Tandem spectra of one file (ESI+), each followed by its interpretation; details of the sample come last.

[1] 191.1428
strong (>30%): 191.143 [C13H19O+ (precursor)] 173.132 [C13H17+ loss of H2O] 131.085 [C10H11+ loss of C3H8O] 117.070 [C9H9+ loss of C4H10O] 107.049 [C7H7O+ loss of C6H12] 105.070 [C8H9+ loss of C5H10O] 93.070 [C7H9+ loss of C6H10O] 91.054 [C7H7+] 81.070 [C6H9+] 79.055 [C6H7+]
Interpretation: Ion formula C13H19O+; adduct and structure open. Confidence 1.00. Observed at 0.1 min.

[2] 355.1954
strong (>30%): 133.086 89.060 [C4H9O2+] 73.029 [C3H5O2+]
medium (5-30%): 327.200 285.009 177.112 [C8H17O4+] 91.058
weak (<5%): 268.978
Interpretation: Ion C15H31O9+, likely [M+H]+ of C15H30O9; structure open. Likely class: Carboxylic acids and derivatives. Confidence 0.97. Observed at 0.1 min.
Chance of each structure for C15H30O9 [M+H]+: O=COCCOCCOCCOCCOCCOCCOCCO (in silico) (0.22) | other (0.78)

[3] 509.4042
strong (>30%): 133.086 89.060
medium (5-30%): 327.201 [C14H31O8+] 177.112
Interpretation: Ion C27H57O8+, likely [M+H]+ of C27H56O8; structure open. Confidence 0.97. Observed at 0.1 min.
Chance of each structure for C27H56O8 [M+H]+: CCCCCCCCCCCCCOCCOCCOCCOCCOCCOCCOCCO (0.17) | CCCCCCCCCCCC(C)OCCOCCOCCOCCOCCOCCOCCO (in silico) (0.08) | CC(C)CCCCCCCCCCOCCOCCOCCOCCOCCOCCOCCO (0.04) | other (0.71)

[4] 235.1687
strong (>30%): 235.169 [C15H23O2+ (precursor)] 57.071 [C4H9+]
medium (5-30%): 179.106 [C11H15O2+ loss of C4H8] 123.044 [C7H7O2+] 107.049 [C7H7O+] 103.039 95.086 [C7H11+] 91.054 [C7H7+] 81.070 [C6H9+] 67.055 [C5H7+]
Interpretation: Ion formula C15H23O2+; adduct and structure open. Confidence 1.00. Observed at 0.1 min.

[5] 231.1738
strong (>30%): 231.174 [C16H23O+ (precursor)] 213.163 [C16H21+ loss of H2O] 91.055 [C7H7+]
medium (5-30%): 171.116 [C13H15+ loss of C3H8O] 133.101 129.070 [C10H9+] 119.086 [C9H11+] 105.070 [C8H9+] 93.070 [C7H9+] 81.070 [C6H9+]
Interpretation: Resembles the [M+H-H2O]+ spectrum of Prostaglandin A1 (CCCCCC(O)C=CC1C=CC(=O)C1CCCCCCC(=O)O, m/z 319.2268); the precursor differs by -C4H8O2. That gives C16H23O+. The formula is firmer than the structure. Observed at 0.1 min.

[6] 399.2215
strong (>30%): 133.086 89.060 [C4H9O2+] 73.029 [C3H5O2+]
medium (5-30%): 177.112 [C8H17O4+] 69.914
Interpretation: Ion C17H35O10+, likely [M+H]+ of C17H34O10; structure open. Confidence 0.93. Observed at 0.1 min.
Chance of each structure for C17H34O10 [M+H]+: O=COCCOCCOCCOCCOCCOCCOCCOCCO (in silico) (0.17) | O=C(O)CCOCCOCCOCCOCCOCCOCCOCCO (0.15) | other (0.68)

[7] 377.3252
strong (>30%): 195.122 [C8H19O5+] 133.086 89.060
medium (5-30%): 151.096 [C6H15O4+] 107.070 [C4H11O3+] 73.029 [C3H5O2+] 57.071 [C4H9+]
weak (<5%): 177.111 87.044 [C4H7O2+]
Interpretation: Ion C21H45O5+, likely [M+H]+ of C21H44O5; structure open. Likely class: Organooxygen compounds. Confidence 0.97. Observed at 0.1 min.
Chance of each structure for C21H44O5 [M+H]+: 2-[2-[2-(2-tridecoxyethoxy)ethoxy]ethoxy]ethanol, CCCCCCCCCCCCCOCCOCCOCCOCCO (0.46) | 2-[2-[2-[2-(11-methyldodecoxy)ethoxy]ethoxy]ethoxy]ethanol, CC(C)CCCCCCCCCCOCCOCCOCCOCCO (0.03) | other (0.51)

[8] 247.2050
strong (>30%): 107.049 [C7H7O+]
medium (5-30%): 135.080 [C9H11O+] 121.065 [C8H9O+] 93.070 [C7H9+] 91.055 [C7H7+] 79.055 [C6H7+]
weak (<5%): 247.205 [C17H27O+ (precursor)] 105.070 [C8H9+] 81.070 [C6H9+] 67.055 [C5H7+]
Interpretation: Ion formula C17H27O+; adduct and structure open. Confidence 0.98. Observed at 0.1 min.

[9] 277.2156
strong (>30%): 277.215 [C18H29O2+ (precursor)] 123.044 [C7H7O2+] 69.070 [C5H9+]
medium (5-30%): 137.060 [C8H9O2+] 105.070 [C8H9+] 97.102 [C7H13+] 95.049 [C6H7O+] 83.086 [C6H11+] 57.071 [C4H9+] 55.055 [C4H7+]
Interpretation: Ion formula C18H29O2+; adduct and structure open. Confidence 0.99. Observed at 0.1 min.
Chance of each structure: 2-dodecylcyclohexa-2,5-diene-1,4-dione, CCCCCCCCCCCCC1=CC(=O)C=CC1=O as [M+H]+ (0.24) | 3-dodecylcyclohexa-3,5-diene-1,2-dione, CCCCCCCCCCCCC1=CC=CC(=O)C1=O as [M+H]+ (0.10) | CCCCCCCCCCCCC1=CC(=O)C(=O)C=C1 as [M+H]+ (in silico) (0.04) | 4-(1-hydroxydodecyl)benzene-1,2-diol, CCCCCCCCCCCC(O)c1ccc(O)c(O)c1 as [M+H-H2O]+ (0.04) | other (0.58)

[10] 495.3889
strong (>30%): 133.086 89.060 [C4H9O2+]
medium (5-30%): 327.201 [C14H31O8+] 177.111 [C8H17O4+]
weak (<5%): 87.045 [C4H7O2+]
Interpretation: Ion C26H55O8+, likely [M+H]+ of C26H54O8; structure open. Confidence 0.98. Observed at 0.1 min.
Chance of each structure for C26H54O8 [M+H]+: Dodecylheptaglycol, CCCCCCCCCCCCOCCOCCOCCOCCOCCOCCOCCO (0.37) | CCCCCCCC(CCCC)OCCOCCOCCOCCOCCOCCOCCO (0.04) | CCCCCCCCCCC(C)OCCOCCOCCOCCOCCOCCOCCO (in silico) (0.03) | other (0.56)

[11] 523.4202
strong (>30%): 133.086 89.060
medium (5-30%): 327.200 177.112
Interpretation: Ion C28H59O8+, likely [M+H]+ of C28H58O8; structure open. Confidence 0.96. Observed at 0.1 min.
Chance of each structure for C28H58O8 [M+H]+: CCCCCCCCCCCCCCOCCOCCOCCOCCOCCOCCOCCO (0.30) | other (0.70)

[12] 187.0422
strong (>30%): 187.041 [C8H11O3S+ (precursor)] 131.086 123.080 [C8H11O+ loss of O2S] 117.070 106.078 [C8H10+•] 105.070 [C8H9+ loss of H2O3S] 91.055 [C7H7+ loss of CH4O3S] 79.055 [C6H7+] 57.071 [C4H9+]
medium (5-30%): 145.101
Interpretation: Ion C8H11O3S+, likely [M+H]+ of C8H10O3S; structure open. Confidence 0.95. Observed at 0.1 min.
Chance of each structure for C8H10O3S [M+H]+: 3,5-dimethylbenzenesulfonic acid, Cc1cc(C)cc(S(=O)(=O)O)c1 (0.12) | 3,4-dimethylbenzenesulfonic acid, Cc1ccc(S(=O)(=O)O)cc1C (0.07) | other (0.81)

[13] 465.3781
strong (>30%): 283.175 [C12H27O7+] 133.086 89.060
medium (5-30%): 177.111
Interpretation: Ion C25H53O7+, likely [M+H]+ of C25H52O7; structure open. Confidence 0.99. Observed at 0.1 min.
Chance of each structure for C25H52O7 [M+H]+: CCCCCCCCCCCCCOCCOCCOCCOCCOCCOCCO (0.18) | CCCCCCCCCCCC(C)OCCOCCOCCOCCOCCOCCO (in silico) (0.09) | other (0.73)

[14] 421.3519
strong (>30%): 239.148 [C10H23O6+] 133.086 89.060
weak (<5%): 177.112
Interpretation: Ion C23H49O6+, likely [M+H]+ of C23H48O6; structure open. Likely class: Organooxygen compounds. Confidence 0.99. Observed at 0.1 min.
Chance of each structure for C23H48O6 [M+H]+: 2-[2-[2-[2-(2-tridecoxyethoxy)ethoxy]ethoxy]ethoxy]ethanol, CCCCCCCCCCCCCOCCOCCOCCOCCOCCO (0.16) | CCCCCCCCCCCC(C)OCCOCCOCCOCCOCCO (in silico) (0.08) | other (0.76)

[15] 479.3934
strong (>30%): 133.086 89.060
medium (5-30%): 283.175 [C12H27O7+] 177.112
Interpretation: Ion C26H55O7+, likely [M+H]+ of C26H54O7; structure open. Confidence 0.98. Observed at 0.2 min.
Chance of each structure for C26H54O7 [M+H]+: 3,6,9,12,15,18-Hexaoxadotriacontan-1-ol, CCCCCCCCCCCCCCOCCOCCOCCOCCOCCOCCO (0.29) | CCCCCCCCCCCCC(C)OCCOCCOCCOCCOCCOCCO (in silico) (0.05) | other (0.66)

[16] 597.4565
strong (>30%): 133.086 89.060 [C4H9O2+]
medium (5-30%): 177.112 [C8H17O4+] 87.044 [C4H7O2+]
weak (<5%): 313.129
Interpretation: Ion C31H65O10+, likely [M+H]+ of C31H64O10; structure open. Confidence 0.92. Observed at 0.2 min.
Chance of each structure for C31H64O10 [M+H]+: CCCCCCCCCCCCCOCCOCCOCCOCCOCCOCCOCCOCCOCCO (0.15) | other (0.85)

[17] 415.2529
strong (>30%): 133.086 89.060 [C4H9O2+]
medium (5-30%): 177.112 [C8H17O4+] 87.044 [C4H7O2+]
Interpretation: [M+H]+ of C18H38O10: Nonaethylene glycol, OCCOCCOCCOCCOCCOCCOCCOCCOCCO, or an isomer much like it. Confidence 0.94. Observed at 0.2 min.
Chance of each structure for C18H38O10 [M+H]+: Nonaethylene glycol, OCCOCCOCCOCCOCCOCCOCCOCCOCCO (0.46) | other (0.54)

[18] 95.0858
strong (>30%): 95.086 [C7H11+ (precursor)] 67.055 [C5H7+ loss of C2H4]
medium (5-30%): 93.070 65.039 [C5H5+ loss of C2H6] 55.055 [C4H7+ loss of C3H4] 53.039 [C4H5+ loss of C3H6]
Interpretation: Ion formula C7H11+; adduct and structure open. Confidence 1.00. Observed at 0.2 min.

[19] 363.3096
strong (>30%): 195.123 [C8H19O5+] 133.086 89.060
medium (5-30%): 177.111 107.070 [C4H11O3+] 87.045 [C4H7O2+] 71.086 [C5H11+] 57.071 [C4H9+]
weak (<5%): 151.096 [C6H15O4+] 73.029 [C3H5O2+]
Interpretation: Ion C20H43O5+, likely [M+H]+ of C20H42O5; structure open. Confidence 0.98. Observed at 0.2 min.
Chance of each structure for C20H42O5 [M+H]+: 3,6,9,12-Tetraoxatetracosan-1-ol, CCCCCCCCCCCCOCCOCCOCCOCCO (0.30) | 2-[2-[2-(2-dodecan-2-yloxyethoxy)ethoxy]ethoxy]ethanol, CCCCCCCCCCC(C)OCCOCCOCCOCCO (0.08) | other (0.62)

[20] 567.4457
strong (>30%): 133.086 89.060 [C4H9O2+]
medium (5-30%): 371.227 [C16H35O9+] 177.112 [C8H17O4+]
Interpretation: Ion C30H63O9+, likely [M+H]+ of C30H62O9; structure open. Confidence 0.98. Observed at 0.2 min.
Chance of each structure for C30H62O9 [M+H]+: CCCCCCCCCCCCCCOCCOCCOCCOCCOCCOCCOCCOCCO (0.30) | other (0.70)

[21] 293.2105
strong (>30%): 293.210 [C18H29O3+ (precursor)] 73.029 [C3H5O2+] 57.071 [C4H9+]
medium (5-30%): 265.216 [C17H29O2+ loss of CO] 153.054 [C8H9O3+] 139.039 [C7H7O3+] 79.055 [C6H7+] 69.070 [C5H9+] 67.055 [C5H7+] 55.055 [C4H7+]
Interpretation: Ion formula C18H29O3+; adduct and structure open. Confidence 0.98. Observed at 0.2 min.

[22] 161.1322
strong (>30%): 161.132 [C12H17+ (precursor)] 133.101 119.086 [C9H11+ loss of C3H6] 105.070 [C8H9+ loss of C4H8] 91.054 [C7H7+ loss of C5H10] 73.029
medium (5-30%): 133.065 81.070 [C6H9+ loss of C6H8] 79.055 [C6H7+ loss of C6H10] 67.055 [C5H7+ loss of C7H10]
Interpretation: Ion formula C12H17+; adduct and structure open. Confidence 0.99. Observed at 0.2 min.
Chance of each structure for C12H18O [M+H-H2O]+: 1-ethenyl-2-methyl-5-prop-1-en-2-ylcyclohex-2-en-1-ol, C=CC1(O)CC(C(=C)C)CC=C1C (0.19) | other (0.81)

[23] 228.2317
strong (>30%): 228.232 [C14H30NO+ (precursor)] 60.045 [C2H6NO+]
medium (5-30%): 57.071 [C4H9+]
weak (<5%): 85.102 [C6H13+] 71.086 [C5H11+]
Interpretation: Ion C14H30NO+, likely [M+H]+ of C14H29NO; structure open. Confidence 0.93. Observed at 0.2 min.
Chance of each structure for C14H29NO [M+H]+: N-dodecylacetamide, CCCCCCCCCCCCNC(C)=O (0.32) | other (0.68)

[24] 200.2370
strong (>30%): 200.237 [C13H30N+ (precursor)]
medium (5-30%): 71.086 [C5H11+] 70.074 69.070 [C5H9+] 57.071 [C4H9+] 55.055 [C4H7+]
weak (<5%): 85.102 [C6H13+] 84.089 83.086 [C6H11+] 56.058
Interpretation: Ion formula C13H30N+; adduct and structure open. Confidence 1.00. Observed at 0.2 min.

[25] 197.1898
strong (>30%): 109.101 [C8H13+ loss of C5H12O] 95.086 [C7H11+] 85.065 [C5H9O+] 81.070 [C6H9+] 71.086 [C5H11+] 71.050 [C4H7O+] 67.055 [C5H7+] 57.071 [C4H9+] 57.034 [C3H5O+] 55.055 [C4H7+]
Interpretation: Ion formula C13H25O+; adduct and structure open. Confidence 0.99. Observed at 0.2 min.

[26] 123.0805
strong (>30%): 123.080 [C8H11O+ (precursor)] 108.057 [C7H8O+•] 95.086 [C7H11+ loss of CO] 95.049 [C6H7O+ loss of C2H4] 81.070 [C6H9+ loss of C2H2O] 67.055 [C5H7+ loss of C3H4O]
medium (5-30%): 121.065 107.049 [C7H7O+ loss of CH4] 105.070 [C8H9+ loss of H2O] 79.055 [C6H7+ loss of C2H4O]
Interpretation: Ion formula C8H11O+; adduct and structure open. Confidence 1.00. Observed at 0.2 min.

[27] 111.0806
strong (>30%): 111.081 [C7H11O+ (precursor)] 93.070 [C7H9+ loss of H2O] 91.055 83.050 [C5H7O+ loss of C2H4] 69.070 [C5H9+ loss of C2H2O] 55.055 [C4H7+ loss of C3H4O] 55.019 [C3H3O+ loss of C4H8]
medium (5-30%): 95.049 [C6H7O+ loss of CH4] 67.055 [C5H7+ loss of C2H4O] 65.039 [C5H5+ loss of C2H6O]
Interpretation: Ion formula C7H11O+; adduct and structure open. Confidence 1.00. Observed at 0.2 min.

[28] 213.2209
strong (>30%): 97.101 [C7H13+] 83.086 [C6H11+] 69.070 [C5H9+] 55.055 [C4H7+]
medium (5-30%): 202.975 113.964 81.070 [C6H9+] 72.938 71.086 [C5H11+] 57.071 [C4H9+]
Interpretation: Ion C14H29O+, likely [M+H]+ of C14H28O; structure open. Confidence 0.92. Observed at 0.2 min.

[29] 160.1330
strong (>30%): 160.133 [C8H18NO2+ (precursor)] 101.060 [C5H9O2+ loss of C3H9N] 60.081 [C3H10N+]
medium (5-30%): 113.964 83.049 [C5H7O+ loss of C3H11NO] 59.050 [C3H7O+] 55.055 [C4H7+]
weak (<5%): 72.938 56.943
Interpretation: Ion formula C8H18NO2+; adduct and structure open. Confidence 1.00. Observed at 0.4 min.

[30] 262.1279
strong (>30%): 262.129 [C11H20NO6+ (precursor)] 85.029 [C4H5O2+]
medium (5-30%): 60.081 [C3H10N+]
weak (<5%): 144.102 [C7H14NO2+] 103.039 [C4H7O3+]
Interpretation: CAR 4:1;O2, C11H19NO6, [M+H]+ (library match). Observed at 0.4 min.

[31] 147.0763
strong (>30%): 130.050 [C5H8NO3+ loss of NH3] 123.964 84.045 [C4H6NO+ loss of CH5NO2]
medium (5-30%): 105.954 84.081 64.928
Interpretation: [M+H]+ of C5H10N2O3: Glutamine, NC(=O)CCC(N)C(=O)O. Confidence 0.93. Observed at 0.4 min.
Chance of each structure for C5H10N2O3 [M+H]+: Glutamine, NC(=O)CCC(N)C(=O)O (0.93) | other (0.07)

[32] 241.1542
strong (>30%): 241.154 [C12H21N2O3+ (precursor)]
medium (5-30%): 84.081 [C5H10N+] 58.066 [C3H8N+]
weak (<5%): 217.980 196.097 [C10H14NO3+ loss of C2H7N] 168.102 [C9H14NO2+ loss of C3H7NO] 144.102 [C7H14NO2+ loss of C5H7NO] 128.107 [C7H14NO+] 98.097 [C6H12N+] 70.066 [C4H8N+]
Interpretation: Ion formula C12H21N2O3+; adduct and structure open. Confidence 1.00. Observed at 0.4 min.
Chance of each structure: N,N-dimethyl-prolyl-proline, C[N+]1(C)CCCC1C(=O)N1CCCC1C(=O)O as [M]+ (0.30) | CN(C)CCC=CC(=O)N1CCCC1C(=O)O as [M+H]+ (in silico) (0.03) | other (0.67)

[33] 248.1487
strong (>30%): 248.149 [C11H22NO5+ (precursor)] 85.029 [C4H5O2+]
medium (5-30%): 189.076 [C8H13O5+ loss of C3H9N] 103.039 [C4H7O3+] 60.081 [C3H10N+]
Interpretation: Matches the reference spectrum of CAR 4:0;O: C11H21NO5, ion [M+H]+. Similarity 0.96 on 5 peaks. Observed at 0.4 min.

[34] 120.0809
strong (>30%): 120.081 [C8H10N+ (precursor)] 103.054 [C8H7+ loss of NH3]
medium (5-30%): 93.070 [C7H9+ loss of HCN]
weak (<5%): 91.055 [C7H7+ benzyl/tropylium] 74.061
Interpretation: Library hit: Phenylethanolamine; C8H11NO; [M+H-H2O]+; NCC(O)c1ccccc1. Observed at 0.4 min.

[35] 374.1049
strong (>30%): 374.105 [C13H21NNaO10+ (precursor)] 356.094 [C13H19NNaO9+ loss of H2O] 218.976 [C4H4NaO9+]
medium (5-30%): 333.007 314.084 [C11H17NNaO8+ loss of C2H4O2] 296.074 [C11H15NNaO7+ loss of C2H6O3] 252.085 [C10H15NNaO5+] 241.992 [C6H5NNaO8+] 200.965 [C4H2NaO8+] 169.986
Interpretation: Ion C13H21NNaO10+, likely [M+Na]+ of C13H21NO10; structure open. Confidence 1.00. Observed at 0.5 min.
Chance of each structure for C13H21NO10 [M+Na]+: N-Acetyl-9-O-acetylneuraminic acid, CC(=O)NC1C(O)CC(O)(C(=O)O)OC1C(O)C(O)COC(C)=O (0.11) | 7-O-Acetyl-N-acetylneuraminic acid, CC(=O)NC1C(O)CC(O)(C(=O)O)OC1C(OC(C)=O)C(O)CO (0.11) | CC(=O)NC1C(OC(C)=O)CC(O)(C(=O)O)OC1C(O)C(O)CO (0.09) | other (0.69)

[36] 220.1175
strong (>30%): 220.117 [C9H18NO5+ (precursor)] 202.107 [C9H16NO4+ loss of H2O] 90.055 [C3H8NO2+]
medium (5-30%): 184.097 [C9H14NO3+ loss of 2 H2O] 124.076 [C7H10NO+ loss of C2H8O4] 116.034 [C4H6NO3+ (piece *C(=O)NCCC(=O)O)] 103.076 [C5H11O2+ (piece *C(O)C(C)(C)CO)] 98.024 [C4H4NO2+] 85.065 [C5H9O+] 72.045 [C3H6NO+]
Interpretation: [M+H]+, C9H17NO5, CC(C)(CO)C(O)C(=O)NCCC(=O)O, pantothenic acid [level 2]. Observed at 0.5 min.

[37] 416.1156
strong (>30%): 416.115 [C15H23NNaO11+ (precursor)] 398.105 [C15H21NNaO10+ loss of H2O] 338.084 [C13H17NNaO8+ loss of C2H6O3]
medium (5-30%): 356.094 [C13H19NNaO9+ loss of C2H4O2] 295.078 [C12H16NaO7+] 294.094
weak (<5%): 380.095 312.105 [C12H19NNaO7+] 311.919 235.057 [C10H12NaO5+]
Interpretation: Ion C15H23NNaO11+, likely [M+Na]+ of C15H23NO11; structure open. Confidence 0.93. Observed at 0.5 min.
Chance of each structure for C15H23NO11 [M+Na]+: CC(=O)NC1C(O)CC(O)(C(=O)O)OC1C(O)C(COC(C)=O)OC(C)=O (0.16) | CC(=O)NC1C(O)CC(O)(C(=O)O)OC1C(OC(C)=O)C(O)COC(C)=O (0.10) | other (0.74)

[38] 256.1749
strong (>30%): 239.148 [C10H23O6+ loss of NH3] 133.086 89.060 [C4H9O2+ (piece *CCOCCO)]
medium (5-30%): 232.972 215.016 177.112 [C8H17O4+ (piece *CCOCCOCCOCCO)]
weak (<5%): 189.967 151.096
Interpretation: [M+NH4]+ of C10H22O6: pentaethylene glycol, OCCOCCOCCOCCOCCO. Confidence 0.90. Observed at 0.6 min.
Chance of each structure for C10H22O6 [M+NH4]+: pentaethylene glycol, OCCOCCOCCOCCOCCO (0.90) | other (0.10)

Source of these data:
Mass spectrometer: q-exactive plus
Study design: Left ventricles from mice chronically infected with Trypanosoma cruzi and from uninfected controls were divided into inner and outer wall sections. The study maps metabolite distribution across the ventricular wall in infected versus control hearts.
Run type: pooled QC
Title: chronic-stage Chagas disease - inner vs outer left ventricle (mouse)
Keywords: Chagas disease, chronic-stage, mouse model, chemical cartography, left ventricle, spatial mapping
